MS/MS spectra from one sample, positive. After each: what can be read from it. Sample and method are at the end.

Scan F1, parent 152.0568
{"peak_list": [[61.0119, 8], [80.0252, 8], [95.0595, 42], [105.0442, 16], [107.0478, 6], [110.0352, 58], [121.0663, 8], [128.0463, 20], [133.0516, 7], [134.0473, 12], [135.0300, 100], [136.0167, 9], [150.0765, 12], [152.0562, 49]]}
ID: The ion is C5H6N5O+. Observed at 19 s.
Assigned peaks: 80.0252: C3H2N3+ (C2H4N2O lost) | 110.0352: C4H4N3O+ (CH2N2 lost) | 134.0473: C5H4N5+ (H2O lost) | 135.0300: C5H3N4O+ (NH3 lost) | 152.0562: C5H6N5O+ precursor

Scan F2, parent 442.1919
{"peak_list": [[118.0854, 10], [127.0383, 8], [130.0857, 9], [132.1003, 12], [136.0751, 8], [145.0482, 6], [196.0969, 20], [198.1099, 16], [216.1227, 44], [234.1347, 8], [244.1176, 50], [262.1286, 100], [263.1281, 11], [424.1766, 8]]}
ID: Likely formula C17H31NO12 ([M+H]+, ion C17H32NO12+). Observed at 21 s.
Assigned peaks: 118.0854: C5H12NO2+ | 127.0383: C6H7O3+ | 130.0857: C6H12NO2+ | 136.0751: C8H10NO+ | 196.0969: C10H14NO3+ | 216.1227: C10H18NO4+ | 234.1347: C10H20NO5+ | 244.1176: C11H18NO5+ (C6H14O7 lost) | 262.1286: C11H20NO6+ (C6H12O6 lost) | 263.1281: C15H19O4+ (C2H13NO8 lost)

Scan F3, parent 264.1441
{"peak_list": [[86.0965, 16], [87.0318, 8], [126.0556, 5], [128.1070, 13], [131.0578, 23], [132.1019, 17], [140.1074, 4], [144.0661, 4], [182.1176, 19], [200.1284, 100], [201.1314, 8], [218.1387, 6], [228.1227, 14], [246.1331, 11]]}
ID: Level 3: related to the [M+H]+ ion of a known compound, CC(C)(C)C(N)C(=O)OCC(=O)C(O)C(O)C(O)CO, with -CH2O (-30.0106 Da). So [M+H]+ of C11H21NO6. The link is tentative. Observed at 24 s.
Assigned peaks: 86.0965: C5H12N+ (C6H10O6 lost) | 126.0556: C6H8NO2+ (C5H14O4 lost) | 128.1070: C7H14NO+ (C4H8O5 lost) | 132.1019: C6H14NO2+ (C5H8O4 lost) | 140.1074: C8H14NO+ (C3H8O5 lost) | 182.1176: C10H16NO2+ (CH6O4 lost) | 200.1284: C10H18NO3+ (CH2O2 + H2O lost) | 218.1387: C10H20NO4+ (CH2O2 lost) | 228.1227: C11H18NO4+ (2 H2O lost) | 246.1331: C11H20NO5+ (H2O lost)

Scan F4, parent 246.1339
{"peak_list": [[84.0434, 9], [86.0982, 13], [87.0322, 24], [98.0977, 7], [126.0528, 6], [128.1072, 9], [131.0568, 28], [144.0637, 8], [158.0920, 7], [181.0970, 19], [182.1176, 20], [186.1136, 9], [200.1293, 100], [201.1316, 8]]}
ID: The ion is C11H20NO5+. This ion alone may not settle the call. Observed at 25 s.
Assigned peaks: 128.1072: C7H14NO+ (C4H6O4 lost) | 182.1176: C10H16NO2+ (CH2O2 + H2O lost) | 186.1136: C9H16NO3+ (C2H4O2 lost) | 200.1293: C10H18NO3+ (CH2O2 lost)

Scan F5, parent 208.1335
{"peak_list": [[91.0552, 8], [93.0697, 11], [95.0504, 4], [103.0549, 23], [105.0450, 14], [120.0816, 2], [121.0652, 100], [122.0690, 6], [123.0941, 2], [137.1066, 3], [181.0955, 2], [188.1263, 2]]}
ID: The ion is C12H18NO2+. Observed at 34 s.
Assigned peaks: 91.0552: C7H7+ (C5H11NO2 lost) | 93.0697: C7H9+ (C5H9NO2 lost) | 103.0549: C8H7+ (C4H11NO2 lost) | 121.0652: C8H9O+ (C4H9NO lost)

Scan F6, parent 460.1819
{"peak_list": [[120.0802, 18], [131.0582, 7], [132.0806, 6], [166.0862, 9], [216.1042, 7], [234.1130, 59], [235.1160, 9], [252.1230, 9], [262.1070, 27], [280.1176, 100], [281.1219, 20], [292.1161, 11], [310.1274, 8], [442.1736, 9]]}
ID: Likely formula C20H29NO11 ([M+H]+, ion C20H30NO11+). Observed at 35 s.
Assigned peaks: 120.0802: C8H10N+ | 132.0806: C9H10N+ | 166.0862: C9H12NO2+ | 234.1130: C13H16NO3+ | 252.1230: C13H18NO4+ | 262.1070: C14H16NO4+ (C6H14O7 lost) | 280.1176: C14H18NO5+ (C6H12O6 lost)

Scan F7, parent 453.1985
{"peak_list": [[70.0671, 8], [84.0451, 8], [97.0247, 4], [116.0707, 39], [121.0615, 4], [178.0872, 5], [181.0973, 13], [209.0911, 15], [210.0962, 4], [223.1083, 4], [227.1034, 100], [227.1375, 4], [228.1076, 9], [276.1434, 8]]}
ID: The ion is C20H29N4O8+. Observed at 37 s.
Assigned peaks: 84.0451: C4H6NO+ | 116.0707: C5H10NO2+ | 121.0615: C3H9N2O3+ | 178.0872: C10H12NO2+ | 181.0973: C9H13N2O2+ | 227.1034: C10H15N2O4+

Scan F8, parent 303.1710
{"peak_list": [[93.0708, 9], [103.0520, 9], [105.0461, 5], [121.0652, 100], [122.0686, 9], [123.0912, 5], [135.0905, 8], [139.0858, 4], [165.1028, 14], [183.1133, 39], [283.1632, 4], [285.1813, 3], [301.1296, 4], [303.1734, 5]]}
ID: The ion is C17H23N2O3+. Observed at 40 s.
Assigned peaks: 93.0708: C7H9+ | 121.0652: C8H9O+ (C9H14N2O2 lost) | 123.0912: C7H11N2+ (C10H12O3 lost) | 165.1028: C9H13N2O+ (C8H10O2 lost) | 183.1133: C9H15N2O2+ (C8H8O lost) | 303.1734: C17H23N2O3+ precursor

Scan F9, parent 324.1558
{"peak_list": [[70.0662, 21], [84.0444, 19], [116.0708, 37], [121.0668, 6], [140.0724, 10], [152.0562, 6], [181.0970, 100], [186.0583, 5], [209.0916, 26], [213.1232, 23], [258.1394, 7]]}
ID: Likely formula C15H21N3O5 ([M+H]+, ion C15H22N3O5+). Observed at 43 s.
Assigned peaks: 70.0662: C4H8N+ | 84.0444: C4H6NO+ | 116.0708: C5H10NO2+ | 152.0562: C4H10NO5+ (C11H12N2 lost) | 181.0970: C9H13N2O2+ (C6H9NO3 lost) | 209.0916: C10H13N2O3+ (C5H9NO2 lost) | 213.1232: C10H17N2O3+ (C5H5NO2 lost)
Candidates, with the chance of each: O=C1CCC(C(=O)N2CCCC2C(=O)N2CCCC2C(=O)O)N1 as [M+H]+ (in silico) 23% | Glu-Pro-Pro, NC(CCC(=O)O)C(=O)N1CCCC1C(=O)N1CCCC1C(=O)O as [M+H-H2O]+ 5% | not listed 72%

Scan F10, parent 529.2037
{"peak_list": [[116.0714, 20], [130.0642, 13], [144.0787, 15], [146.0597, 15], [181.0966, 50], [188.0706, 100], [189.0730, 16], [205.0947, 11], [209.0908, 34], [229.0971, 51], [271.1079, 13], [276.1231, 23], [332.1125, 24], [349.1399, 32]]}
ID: Likely formula C23H32N2O12 ([M+H]+, ion C23H33N2O12+). Observed at 50 s.
Assigned peaks: 116.0714: C5H10NO2+ | 146.0597: C9H8NO+ | 181.0966: C9H13N2O2+ | 188.0706: C11H10NO2+ | 229.0971: C13H13N2O2+ | 271.1079: C15H15N2O3+ | 276.1231: C15H18NO4+ | 332.1125: C17H18NO6+ (C6H15NO6 lost) | 349.1399: C17H21N2O6+ (C6H12O6 lost)

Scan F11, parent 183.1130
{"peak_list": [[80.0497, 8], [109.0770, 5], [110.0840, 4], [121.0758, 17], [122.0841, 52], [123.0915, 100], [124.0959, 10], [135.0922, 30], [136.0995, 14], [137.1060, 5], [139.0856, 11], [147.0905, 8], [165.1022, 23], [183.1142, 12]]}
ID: Likely formula C9H14N2O2 ([M+H]+, ion C9H15N2O2+). Class: Diazines. Observed at 54 s.
Assigned peaks: 80.0497: C5H6N+ (C4H9NO2 lost) | 109.0770: C6H9N2+ (C3H6O2 lost) | 121.0758: C7H9N2+ (C2H6O2 lost) | 122.0841: C7H10N2+• | 123.0915: C7H11N2+ (C2H4O2 lost) | 135.0922: C8H11N2+ (CH4O2 lost) | 136.0995: C8H12N2+• | 165.1022: C9H13N2O+ (H2O lost) | 183.1142: C9H15N2O2+ precursor
Candidates for C9H14N2O2 [M+H]+, with the chance of each: Cc1cnc(C)c(CC(O)CO)n1 (in silico) 6% | Cc1cnc(CC(O)CO)c(C)n1 (in silico) 4% | 3-(5,6-dimethylpyrazin-2-yl)propane-1,2-diol, Cc1ncc(CC(O)CO)nc1C (in silico) 4% | not listed 86%

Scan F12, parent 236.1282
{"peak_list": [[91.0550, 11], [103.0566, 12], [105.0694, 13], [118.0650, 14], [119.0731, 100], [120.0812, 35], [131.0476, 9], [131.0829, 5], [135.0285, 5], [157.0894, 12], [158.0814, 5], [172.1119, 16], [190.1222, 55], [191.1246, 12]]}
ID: Likely formula C13H17NO3 ([M+H]+, ion C13H18NO3+). Class: Carboxylic acids and derivatives. Observed at 59 s.
Assigned peaks: 91.0550: C7H7+ (C6H11NO3 lost) | 105.0694: C8H9+ (C5H9NO3 lost) | 118.0650: C8H8N+ (C5H10O3 lost) | 119.0731: C8H9N+• | 120.0812: C8H10N+ (C5H8O3 lost) | 157.0894: C11H11N+• | 158.0814: C7H12NO3+ (C6H6 lost) | 172.1119: C12H14N+ (CH2O2 + H2O lost) | 190.1222: C12H16NO+ (CH2O2 lost)
Candidates for C13H17NO3 [M+H]+, with the chance of each: CC(=O)C(C)NC(Cc1ccccc1)C(=O)O (in silico) 19% | not listed 81%

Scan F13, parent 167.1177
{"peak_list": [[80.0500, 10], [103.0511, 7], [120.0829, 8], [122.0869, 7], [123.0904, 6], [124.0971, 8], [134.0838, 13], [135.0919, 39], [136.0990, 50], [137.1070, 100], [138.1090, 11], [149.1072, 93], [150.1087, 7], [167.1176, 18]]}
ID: Likely formula C9H14N2O ([M+H]+, ion C9H15N2O+). Class: Diazines. Observed at 68 s.
Assigned peaks: 80.0500: C5H6N+ (C4H9NO lost) | 134.0838: C8H10N2+• | 135.0919: C8H11N2+ (CH4O lost) | 136.0990: C8H12N2+• | 137.1070: C8H13N2+ (CH2O lost) | 149.1072: C9H13N2+ (H2O lost) | 167.1176: C9H15N2O+ precursor
Candidates for C9H14N2O [M+H]+, with the chance of each: 2-(3,5,6-trimethylpyrazin-2-yl)ethanol, Cc1nc(C)c(CCO)nc1C 18% | not listed 82%

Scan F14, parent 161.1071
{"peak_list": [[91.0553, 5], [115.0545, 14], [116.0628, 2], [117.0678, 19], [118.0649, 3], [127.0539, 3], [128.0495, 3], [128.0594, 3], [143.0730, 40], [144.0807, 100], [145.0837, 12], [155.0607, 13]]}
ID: The ion is C10H13N2+. Class: Indoles and derivatives. Observed at 74 s.
Assigned peaks: 91.0553: C7H7+ (C3H6N2 lost) | 115.0545: C9H7+ (CH6N2 lost) | 143.0730: C10H9N+• | 144.0807: C10H10N+ (NH3 lost)

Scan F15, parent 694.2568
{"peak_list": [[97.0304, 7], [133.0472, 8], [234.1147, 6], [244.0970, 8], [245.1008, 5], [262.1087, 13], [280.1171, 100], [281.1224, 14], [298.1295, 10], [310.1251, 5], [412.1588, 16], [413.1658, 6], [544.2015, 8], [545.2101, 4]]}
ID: Best formula C32H33F2N9O7 as [M+H]+; not identified further. Observed at 75 s.
Assigned peaks: 97.0304: C2H6FO3+

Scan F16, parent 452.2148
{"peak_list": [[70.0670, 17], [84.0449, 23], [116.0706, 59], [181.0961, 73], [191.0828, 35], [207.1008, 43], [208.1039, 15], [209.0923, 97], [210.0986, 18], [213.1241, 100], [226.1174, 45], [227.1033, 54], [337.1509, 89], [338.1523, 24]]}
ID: Likely formula C20H29N5O7 ([M+H]+, ion C20H30N5O7+). Class: Polypeptides. Observed at 86 s.
Assigned peaks: 84.0449: C4H6NO+ | 116.0706: C5H10NO2+ | 181.0961: C7H11N5O+• | 207.1008: C10H13N3O2+• | 209.0923: C10H13N2O3+ | 213.1241: C10H17N2O3+ | 227.1033: C10H15N2O4+ | 337.1509: C15H21N4O5+ (C5H9NO2 lost)
Candidates, with the chance of each: NC(=O)CCC(NC(=O)C1CCCN1C(=O)C1CCC(=O)N1)C(=O)N1CCCC1C(=O)O as [M+H]+ (in silico) 14% | NC(=O)CCC(NC(=O)C1CCCN1C(=O)C(N)CCC(=O)O)C(=O)N1CCCC1C(=O)O as [M+H-H2O]+ (in silico) 3% | not listed 83%

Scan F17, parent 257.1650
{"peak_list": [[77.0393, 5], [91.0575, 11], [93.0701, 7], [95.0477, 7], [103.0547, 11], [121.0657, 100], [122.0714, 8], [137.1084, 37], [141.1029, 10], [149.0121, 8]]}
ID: The ion is C16H21N2O+. Observed at 115 s.
Assigned peaks: 77.0393: C6H5+ (C10H16N2O lost) | 93.0701: C7H9+ (C9H12N2O lost) | 103.0547: C8H7+ (C8H14N2O lost) | 121.0657: C8H9O+ (C8H12N2 lost) | 137.1084: C8H13N2+ (C8H8O lost) | 141.1029: C7H13N2O+ (C9H8 lost)

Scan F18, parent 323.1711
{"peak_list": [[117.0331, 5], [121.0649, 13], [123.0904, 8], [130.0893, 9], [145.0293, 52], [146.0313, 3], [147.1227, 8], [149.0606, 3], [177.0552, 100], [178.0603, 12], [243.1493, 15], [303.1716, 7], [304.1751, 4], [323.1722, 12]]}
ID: Likely formula C15H22N4O4 ([M+H]+, ion C15H23N4O4+). Class: Cinnamic acids and derivatives. Observed at 148 s.
Assigned peaks: 117.0331: C8H5O+ | 121.0649: C8H9O+ | 145.0293: C9H5O2+ (C6H18N4O2 lost) | 177.0552: C10H9O3+ (C5H14N4O lost) | 323.1722: C15H23N4O4+ precursor
Candidates for C15H22N4O4 [M+H]+, with the chance of each: COc1cc(C=CC(=O)NCCC(O)CNC(=N)N)ccc1O (in silico) 11% | COc1cc(C=CC(=O)NCC(O)CCNC(=N)N)ccc1O (in silico) 3% | not listed 86%

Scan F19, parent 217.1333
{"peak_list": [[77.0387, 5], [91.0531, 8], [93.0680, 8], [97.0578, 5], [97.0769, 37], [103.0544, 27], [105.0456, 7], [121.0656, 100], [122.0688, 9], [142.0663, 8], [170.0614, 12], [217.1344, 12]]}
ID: The ion is C13H17N2O+. Observed at 158 s.
Assigned peaks: 77.0387: C6H5+ (C7H12N2O lost) | 97.0769: C5H9N2+ (C8H8O lost) | 103.0544: C8H7+ (C5H10N2O lost) | 105.0456: C6H5N2+ (C7H12O lost) | 121.0656: C8H9O+ (C5H8N2 lost) | 217.1344: C13H17N2O+ precursor

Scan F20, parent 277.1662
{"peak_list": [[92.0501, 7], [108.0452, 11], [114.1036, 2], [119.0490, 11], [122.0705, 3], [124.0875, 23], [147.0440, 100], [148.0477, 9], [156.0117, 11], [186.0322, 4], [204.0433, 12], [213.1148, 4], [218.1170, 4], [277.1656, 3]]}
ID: [M+H]+ of C14H20N4O2. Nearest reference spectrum Coumaroyl agmatine, NC(N)=NCCCCNC(=O)C=Cc1ccc(O)cc1; the fit is partial, so an isomer is as likely. Class: Cinnamic acids and derivatives. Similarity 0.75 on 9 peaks. Observed at 174 s.
Assigned peaks: 114.1036: C5H12N3+ (C9H9NO2 lost) | 119.0490: C8H7O+ (C6H14N4O lost) | 147.0440: C9H7O2+ (C5H14N4 lost) | 218.1170: C13H16NO2+ (CH5N3 lost) | 277.1656: C14H21N4O2+ precursor

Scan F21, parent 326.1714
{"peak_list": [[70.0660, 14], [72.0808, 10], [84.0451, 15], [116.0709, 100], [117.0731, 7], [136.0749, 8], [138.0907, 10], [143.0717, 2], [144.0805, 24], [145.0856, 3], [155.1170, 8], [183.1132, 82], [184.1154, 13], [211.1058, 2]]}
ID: Likely formula C15H23N3O5 ([M+H]+, ion C15H24N3O5+). Class: Carboxylic acids and derivatives. Observed at 182 s.
Assigned peaks: 70.0660: C4H8N+ | 72.0808: C4H10N+ | 84.0451: C4H6NO+ | 116.0709: C5H10NO2+ | 136.0749: C8H10NO+ (C7H14N2O4 lost) | 138.0907: C8H12NO+ (C7H12N2O4 lost) | 144.0805: C10H10N+ (C5H14N2O5 lost) | 183.1132: C9H15N2O2+ (C6H9NO3 lost)
Candidates, with the chance of each: CC(C)C(NC(=O)C1CCC(=O)N1)C(=O)N1CCCC1C(=O)O as [M+H]+ (in silico) 17% | Glu-Val-Pro, CC(C)C(NC(=O)C(N)CCC(=O)O)C(=O)N1CCCC1C(=O)O as [M+H-H2O]+ 8% | not listed 75%

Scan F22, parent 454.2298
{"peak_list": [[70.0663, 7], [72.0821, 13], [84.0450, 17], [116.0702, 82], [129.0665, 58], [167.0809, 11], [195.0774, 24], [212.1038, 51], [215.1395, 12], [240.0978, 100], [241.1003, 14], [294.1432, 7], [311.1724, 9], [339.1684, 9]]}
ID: Likely formula C20H31N5O7 ([M+H]+, ion C20H32N5O7+). Observed at 184 s.
Assigned peaks: 84.0450: C4H6NO+ | 116.0702: C5H10NO2+ | 129.0665: C5H9N2O2+ | 167.0809: C8H11N2O2+ | 195.0774: C9H11N2O3+ | 212.1038: C9H14N3O3+ | 215.1395: C10H19N2O3+ | 240.0978: C10H14N3O4+ | 311.1724: C14H23N4O4+ (C6H9NO3 lost)
Candidates for C20H31N5O7 [M+H]+, with the chance of each: CC(C)C(NC(=O)C(CCC(N)=O)NC(=O)C1CCC(=O)N1)C(=O)N1CCCC1C(=O)O (in silico) 17% | not listed 83%

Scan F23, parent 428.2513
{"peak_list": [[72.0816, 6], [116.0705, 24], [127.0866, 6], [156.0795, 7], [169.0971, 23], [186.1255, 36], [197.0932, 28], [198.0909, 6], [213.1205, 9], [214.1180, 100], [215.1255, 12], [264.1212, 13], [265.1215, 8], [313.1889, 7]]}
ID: Likely formula C19H33N5O6 ([M+H]+, ion C19H34N5O6+). Class: Carboxylic acids and derivatives. Observed at 186 s.
Assigned peaks: 72.0816: C4H10N+ | 116.0705: C5H10NO2+ | 127.0866: C6H11N2O+ | 169.0971: C8H13N2O2+ | 197.0932: C9H13N2O3+ | 198.0909: C13H12NO+ | 213.1205: C5H17N4O5+ | 214.1180: C9H16N3O3+ | 264.1212: C12H16N4O3+•
Candidates for C19H33N5O6 [M+H]+, with the chance of each: CC(C)C(N)C(=O)NC(CC(N)=O)C(=O)NC(C(=O)N1CCCC1C(=O)O)C(C)C (in silico) 10% | CC(C)C(NC(=O)C(N)CC(N)=O)C(=O)NC(C(=O)N1CCCC1C(=O)O)C(C)C (in silico) 6% | not listed 84%

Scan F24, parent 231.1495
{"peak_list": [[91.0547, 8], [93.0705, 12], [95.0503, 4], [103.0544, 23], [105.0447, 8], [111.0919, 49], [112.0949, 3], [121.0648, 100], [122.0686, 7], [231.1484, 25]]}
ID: The ion is C14H19N2O+. Observed at 189 s.
Assigned peaks: 91.0547: C7H7+ (C7H12N2O lost) | 93.0705: C7H9+ (C7H10N2O lost) | 103.0544: C8H7+ (C6H12N2O lost) | 105.0447: C6H5N2+ (C8H14O lost) | 111.0919: C6H11N2+ (C8H8O lost) | 121.0648: C8H9O+ (C6H10N2 lost) | 231.1484: C14H19N2O+ precursor

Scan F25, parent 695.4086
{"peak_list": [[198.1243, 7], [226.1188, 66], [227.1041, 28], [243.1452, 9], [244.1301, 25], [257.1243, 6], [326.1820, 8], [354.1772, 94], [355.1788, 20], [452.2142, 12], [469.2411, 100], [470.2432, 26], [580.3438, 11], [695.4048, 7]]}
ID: Likely formula C32H54N8O9 ([M+H]+, ion C32H55N8O9+). Class: Polypeptides. Observed at 196 s.
Assigned peaks: 198.1243: C9H16N3O2+ | 226.1188: C10H16N3O3+ | 227.1041: C11H11N6+ | 243.1452: C10H19N4O3+ | 452.2142: C20H30N5O7+ | 469.2411: C20H33N6O7+ | 580.3438: C27H46N7O7+ (C5H9NO2 lost) | 695.4048: C32H55N8O9+ precursor
Candidates for C32H54N8O9 [M+H]+, with the chance of each: CCC(C)C(N)C(=O)NC(C(=O)N1CCCC1C(=O)NC(CCC(N)=O)C(=O)NC(CCC(N)=O)C(=O)N1CCCC1C(=O)O)C(C)CC (in silico) 11% | not listed 89%

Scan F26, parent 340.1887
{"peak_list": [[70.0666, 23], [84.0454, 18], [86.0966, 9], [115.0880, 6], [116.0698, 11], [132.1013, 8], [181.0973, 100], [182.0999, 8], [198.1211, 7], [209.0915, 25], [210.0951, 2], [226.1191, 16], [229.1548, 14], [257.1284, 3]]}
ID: Likely formula C16H25N3O5 ([M+H]+, ion C16H26N3O5+). Class: Polypeptides. Observed at 197 s.
Assigned peaks: 84.0454: C4H6NO+ | 86.0966: C5H12N+ | 132.1013: C6H14NO2+ | 181.0973: C9H13N2O2+ (C7H13NO3 lost) | 209.0915: C10H13N2O3+ (C6H13NO2 lost) | 226.1191: C10H16N3O3+ (C6H10O2 lost) | 229.1548: C11H21N2O3+ (C5H5NO2 lost)
Candidates for C16H25N3O5 [M+H]+, with the chance of each: CCC(C)C(NC(=O)C1CCCN1C(=O)C1CCC(=O)N1)C(=O)O (in silico) 6% | CC(C)CC(NC(=O)C1CCCN1C(=O)C1CCC(=O)N1)C(=O)O (in silico) 4% | not listed 90%

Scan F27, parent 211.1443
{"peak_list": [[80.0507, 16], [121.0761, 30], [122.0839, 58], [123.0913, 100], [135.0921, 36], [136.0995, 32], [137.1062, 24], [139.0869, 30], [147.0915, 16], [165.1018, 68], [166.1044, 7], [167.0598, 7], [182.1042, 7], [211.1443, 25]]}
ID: Likely formula C11H18N2O2 ([M+H]+, ion C11H19N2O2+). Observed at 200 s.
Assigned peaks: 121.0761: C7H9N2+ (C4H10O2 lost) | 122.0839: C7H10N2+• | 123.0913: C7H11N2+ (C4H8O2 lost) | 135.0921: C8H11N2+ (C3H8O2 lost) | 136.0995: C8H12N2+• | 139.0869: C7H11N2O+ (C4H8O lost) | 147.0915: C9H11N2+ (C2H8O2 lost) | 165.1018: C9H13N2O+ (C2H6O lost) | 211.1443: C11H19N2O2+ precursor

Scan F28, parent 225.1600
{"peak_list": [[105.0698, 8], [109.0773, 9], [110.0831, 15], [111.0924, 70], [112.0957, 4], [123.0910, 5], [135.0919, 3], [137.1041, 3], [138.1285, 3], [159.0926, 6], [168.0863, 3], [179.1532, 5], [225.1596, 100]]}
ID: The ion is C12H21N2O2+. Observed at 206 s.
Assigned peaks: 105.0698: C8H9+ (C4H12N2O2 lost) | 111.0924: C6H11N2+ (C6H10O2 lost) | 123.0910: C7H11N2+ (C5H10O2 lost) | 135.0919: C8H11N2+ (C4H10O2 lost) | 138.1285: C9H16N+ (C3H5NO2 lost) | 159.0926: C10H11N2+ (C2H10O2 lost) | 225.1596: C12H21N2O2+ precursor

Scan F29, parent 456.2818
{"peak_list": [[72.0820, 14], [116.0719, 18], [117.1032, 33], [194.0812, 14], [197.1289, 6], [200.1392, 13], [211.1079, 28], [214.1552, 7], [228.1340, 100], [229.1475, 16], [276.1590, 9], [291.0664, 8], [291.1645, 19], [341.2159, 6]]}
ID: Likely formula C21H37N5O6 ([M+H]+, ion C21H38N5O6+). Observed at 212 s.
Assigned peaks: 117.1032: C5H13N2O+ | 194.0812: C10H12NO3+ | 197.1289: C10H17N2O2+ | 200.1392: C9H18N3O2+ | 211.1079: C10H15N2O3+ | 214.1552: C10H20N3O2+ | 228.1340: C10H18N3O3+ | 229.1475: C15H19NO+• | 276.1590: C16H22NO3+ (C5H16N4O3 lost)
Candidates for C21H37N5O6 [M+H]+, with the chance of each: CCC(C)C(NC(=O)C(CCC(N)=O)NC(=O)C(N)C(C)C)C(=O)N1CCCC1C(=O)O (in silico) 8% | CC(C)CC(NC(=O)C(CCC(N)=O)NC(=O)C(N)C(C)C)C(=O)N1CCCC1C(=O)O (in silico) 5% | not listed 87%

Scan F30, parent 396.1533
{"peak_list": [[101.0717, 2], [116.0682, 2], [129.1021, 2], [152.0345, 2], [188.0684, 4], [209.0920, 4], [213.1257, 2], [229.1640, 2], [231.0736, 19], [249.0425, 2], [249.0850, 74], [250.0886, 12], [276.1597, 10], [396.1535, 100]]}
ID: Likely formula C19H23N3O5 ([M+Na]+, ion C19H23N3NaO5+). Observed at 220 s.
Assigned peaks: 188.0684: C9H11NNaO2+ | 209.0920: C10H13N2O3+ (C9H10NNaO2 lost) | 231.0736: C10H12N2NaO3+ (C9H11NO2 lost) | 249.0850: C10H14N2NaO4+ (C9H9NO lost) | 276.1597: C16H22NO3+ (C3HN2NaO2 lost) | 396.1535: C19H23N3NaO5+ precursor
Candidates for C19H23N3O5 [M+Na]+, with the chance of each: O=C1CCC(C(=O)N2CCCC2C(=O)NC(Cc2ccccc2)C(=O)O)N1 (in silico) 14% | not listed 86%

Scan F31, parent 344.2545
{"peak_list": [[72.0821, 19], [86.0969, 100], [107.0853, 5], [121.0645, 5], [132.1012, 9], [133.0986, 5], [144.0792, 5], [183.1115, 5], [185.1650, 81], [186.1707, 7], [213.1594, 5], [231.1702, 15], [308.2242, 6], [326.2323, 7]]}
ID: Likely formula C17H33N3O4 ([M+H]+, ion C17H34N3O4+). Class: Polypeptides. Observed at 221 s.
Assigned peaks: 86.0969: C5H12N+ | 107.0853: C8H11+ | 121.0645: C8H9O+ | 132.1012: C6H14NO2+ | 185.1650: C10H21N2O+ (C7H13NO3 lost) | 213.1594: C11H21N2O2+ (C6H13NO2 lost) | 231.1702: C11H23N2O3+ (C6H11NO lost)

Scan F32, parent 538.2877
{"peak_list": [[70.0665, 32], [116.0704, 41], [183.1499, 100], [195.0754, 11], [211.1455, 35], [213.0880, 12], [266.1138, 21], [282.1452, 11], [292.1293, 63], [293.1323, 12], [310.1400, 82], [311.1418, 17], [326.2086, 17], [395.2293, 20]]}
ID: Likely formula C25H39N5O8 ([M+H]+, ion C25H40N5O8+). Class: Polypeptides. Observed at 223 s.
Assigned peaks: 116.0704: C5H10NO2+ | 183.1499: C10H19N2O+ | 195.0754: C7H9N5O2+• | 213.0880: C9H13N2O4+ | 266.1138: C12H16N3O4+ | 282.1452: C13H20N3O4+ | 292.1293: C14H18N3O4+ | 310.1400: C14H20N3O5+ | 326.2086: C16H28N3O4+ | 395.2293: C19H31N4O5+ (C6H9NO3 lost)

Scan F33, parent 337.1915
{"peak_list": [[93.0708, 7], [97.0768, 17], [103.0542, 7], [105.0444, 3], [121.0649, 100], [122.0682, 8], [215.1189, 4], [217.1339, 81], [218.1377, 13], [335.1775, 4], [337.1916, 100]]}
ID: The ion is C21H25N2O2+. Observed at 231 s.
Assigned peaks: 93.0708: C7H9+ | 97.0768: C5H9N2+ | 103.0542: C8H7+ | 121.0649: C8H9O+ | 217.1339: C13H17N2O+ (C8H8O lost) | 337.1916: C21H25N2O2+ precursor

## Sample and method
Source given for the study: food metagenome
Instrument: maXis
Setting: solid material, frozen
Method: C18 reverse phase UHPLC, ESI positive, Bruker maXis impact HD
Material: Grain_mixture_only_brewing
Extract: ethanol-water (19:1)
Food category: food_source_plant
Project: GFOP - Food - Beverage - Data set 1
Accession: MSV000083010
